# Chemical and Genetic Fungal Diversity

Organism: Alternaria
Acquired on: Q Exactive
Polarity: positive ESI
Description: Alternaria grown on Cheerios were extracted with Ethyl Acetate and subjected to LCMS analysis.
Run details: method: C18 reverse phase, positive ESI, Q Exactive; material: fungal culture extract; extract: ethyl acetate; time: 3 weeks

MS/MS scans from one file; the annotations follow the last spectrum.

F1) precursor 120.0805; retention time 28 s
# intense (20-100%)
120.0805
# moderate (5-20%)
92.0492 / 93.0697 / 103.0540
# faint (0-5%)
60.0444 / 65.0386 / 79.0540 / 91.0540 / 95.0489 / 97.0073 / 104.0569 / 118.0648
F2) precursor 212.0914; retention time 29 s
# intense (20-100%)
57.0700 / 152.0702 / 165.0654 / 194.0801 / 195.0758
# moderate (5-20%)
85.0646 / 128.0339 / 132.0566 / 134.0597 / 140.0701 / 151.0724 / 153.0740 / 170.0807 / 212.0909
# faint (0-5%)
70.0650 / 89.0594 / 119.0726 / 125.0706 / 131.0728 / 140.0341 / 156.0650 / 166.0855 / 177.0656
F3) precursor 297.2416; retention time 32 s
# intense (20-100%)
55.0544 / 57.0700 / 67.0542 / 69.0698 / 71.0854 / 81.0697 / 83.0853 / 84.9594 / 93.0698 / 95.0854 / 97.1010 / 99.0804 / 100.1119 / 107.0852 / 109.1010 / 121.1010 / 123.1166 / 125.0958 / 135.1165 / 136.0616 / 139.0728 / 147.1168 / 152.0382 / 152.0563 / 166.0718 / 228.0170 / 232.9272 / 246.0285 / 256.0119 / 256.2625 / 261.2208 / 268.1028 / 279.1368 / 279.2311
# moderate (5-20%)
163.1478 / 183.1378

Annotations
F1 (120.0805): Composition C8H10N+; not identified further. Possibly formed in the source.
Peak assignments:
- 120.0805 precursor
- 103.0540 C8H7+ loss of NH3
- 93.0697 C7H9+ loss of HCN
- 92.0492 C6H6N+ loss of C2H4
- 91.0540 C7H7+ loss of CH3N
- 79.0540 C6H7+ loss of C2H3N
- 65.0386 C5H5+ loss of C3H5N
F2 (212.0914): Composition C10H14NO4+; not identified further.
Peak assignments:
- 212.0909 precursor
- 194.0801 C10H12NO3+ loss of H2O
- 170.0807 C8H12NO3+ loss of C2H2O
- 152.0702 C8H10NO2+ loss of C2H4O2
- 140.0701 C7H10NO2+ loss of C3H4O2
- 134.0597 C8H8NO+ loss of C2H6O3
- 128.0339 C5H6NO3+ loss of C5H8O
- 85.0646 C5H9O+
- 70.0650 C4H8N+
- 57.0700 C4H9+
F3 (297.2416): Composition C18H33O3+; not identified further. (p = 1.00).
Peak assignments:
- 279.2311 C18H31O2+ loss of H2O
- 261.2208 C18H29O+ loss of 2 H2O
- 183.1378 C11H19O2+
- 163.1478 C12H19+
- 147.1168 C11H15+
- 135.1165 C10H15+
- 125.0958 C8H13O+
- 123.1166 C9H15+
- 109.1010 C8H13+
- 107.0852 C8H11+
- 99.0804 C6H11O+
- 97.1010 C7H13+
- 95.0854 C7H11+
- 93.0698 C7H9+
- 83.0853 C6H11+
- 81.0697 C6H9+
- 71.0854 C5H11+
- 69.0698 C5H9+
- 67.0542 C5H7+
- 57.0700 C4H9+
- 55.0544 C4H7+
